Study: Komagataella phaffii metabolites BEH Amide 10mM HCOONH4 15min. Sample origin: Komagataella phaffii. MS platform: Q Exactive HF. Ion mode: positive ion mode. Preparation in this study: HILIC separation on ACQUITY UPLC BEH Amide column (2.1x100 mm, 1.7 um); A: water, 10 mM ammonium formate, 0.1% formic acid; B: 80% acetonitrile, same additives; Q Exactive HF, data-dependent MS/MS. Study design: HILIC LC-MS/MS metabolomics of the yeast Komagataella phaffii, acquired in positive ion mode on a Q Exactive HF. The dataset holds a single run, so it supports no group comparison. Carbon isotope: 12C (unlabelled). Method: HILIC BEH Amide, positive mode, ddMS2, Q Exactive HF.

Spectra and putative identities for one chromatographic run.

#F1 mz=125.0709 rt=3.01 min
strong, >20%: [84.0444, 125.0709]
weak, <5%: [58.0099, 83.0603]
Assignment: Ion formula C6H9N2O+; adduct and structure open.
Annotated peaks: 83.0603 = C4H7N2+ loss of C2H2O; 84.0444 = C4H6NO+ loss of C2H3N; 125.0709 = C6H9N2O+ precursor

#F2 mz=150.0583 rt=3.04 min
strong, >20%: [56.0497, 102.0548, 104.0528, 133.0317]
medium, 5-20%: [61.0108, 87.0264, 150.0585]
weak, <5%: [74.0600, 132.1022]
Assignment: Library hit: Methionine; C5H11NO2S; [M+H]+; CSCCC(N)C(=O)O.
Annotated peaks: 56.0497 = C3H6N+ loss of C2H6O2S; 61.0108 = C2H5S+ loss of C3H7NO2; 74.0600 = C3H8NO+ loss of C2H4OS; 87.0264 = C4H7S+ loss of CH5NO2; 102.0548 = C4H8NO2+ loss of CH4S; 104.0528 = C4H10NS+ loss of CH2O2; 133.0317 = C5H9O2S+ loss of NH3; 150.0585 = C5H12NO2S+ precursor

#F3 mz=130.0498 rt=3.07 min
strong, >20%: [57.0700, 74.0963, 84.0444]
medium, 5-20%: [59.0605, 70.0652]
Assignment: Ion formula C5H8NO3+; adduct and structure open. May be an in-source fragment.
Annotated peaks: 84.0444 = C4H6NO+ loss of CH2O2

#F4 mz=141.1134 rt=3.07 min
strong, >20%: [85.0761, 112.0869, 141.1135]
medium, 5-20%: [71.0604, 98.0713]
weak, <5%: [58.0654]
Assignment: [M+H]+, C6H12N4, N12CN3CN(C1)CN(C3)C2, Methenamine [level 2] Regioisomers cannot be ruled out by MS2. Compound class: Organoheterocyclic compounds / Triazinanes.
Annotated peaks: 58.0654 = C3H8N+ loss of C3H5N3; 71.0604 = C3H7N2+ loss of C3H6N2; 85.0761 = C4H9N2+ loss of C2H4N2; 98.0713 = C4H8N3+ loss of C2H5N; 112.0869 = C5H10N3+ loss of CH3N; 141.1135 = C6H13N4+ precursor

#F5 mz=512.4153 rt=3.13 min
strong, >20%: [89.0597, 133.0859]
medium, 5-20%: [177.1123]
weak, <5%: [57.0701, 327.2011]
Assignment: Likely formula C26H54O8 ([M+NH4]+, ion C26H58NO8+). Class: Organooxygen compounds.
Ranked candidates for C26H54O8 [M+NH4]+: Dodecylheptaglycol, CCCCCCCCCCCCOCCOCCOCCOCCOCCOCCOCCO: 0.30; CCCCCCCCCCC(C)OCCOCCOCCOCCOCCOCCOCCO (in silico): 0.05; not listed: 0.65
Annotated peaks: 57.0701 = C4H9+; 89.0597 = C4H9O2+; 133.0859 = C6H13O3+; 177.1123 = C8H17O4+; 327.2011 = C14H31O8+ loss of C12H27N

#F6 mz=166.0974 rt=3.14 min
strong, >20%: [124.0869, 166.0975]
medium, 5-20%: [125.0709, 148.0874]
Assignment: Ion formula C8H12N3O+; adduct and structure open.
Annotated peaks: 124.0869 = C6H10N3+ loss of C2H2O; 125.0709 = C6H9N2O+ loss of C2H3N; 148.0874 = C8H10N3+ loss of H2O; 166.0975 = C8H12N3O+ precursor

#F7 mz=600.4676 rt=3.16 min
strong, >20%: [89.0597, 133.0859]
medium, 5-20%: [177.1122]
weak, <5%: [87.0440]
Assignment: [M+NH4]+ of C30H62O10: Polidocanol, CCCCCCCCCCCCOCCOCCOCCOCCOCCOCCOCCOCCOCCO, or an isomer much like it.
Ranked candidates for C30H62O10 [M+NH4]+: Polidocanol, CCCCCCCCCCCCOCCOCCOCCOCCOCCOCCOCCOCCOCCO: 0.42; not listed: 0.58
Annotated peaks: 87.0440 = C4H7O2+; 89.0597 = C4H9O2+; 133.0859 = C6H13O3+; 177.1122 = C8H17O4+

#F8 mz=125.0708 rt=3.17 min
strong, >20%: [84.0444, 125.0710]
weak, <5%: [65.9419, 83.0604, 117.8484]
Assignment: Ion formula C6H9N2O+; adduct and structure open.
Annotated peaks: 83.0604 = C4H7N2+ loss of C2H2O; 84.0444 = C4H6NO+ loss of C2H3N; 125.0710 = C6H9N2O+ precursor
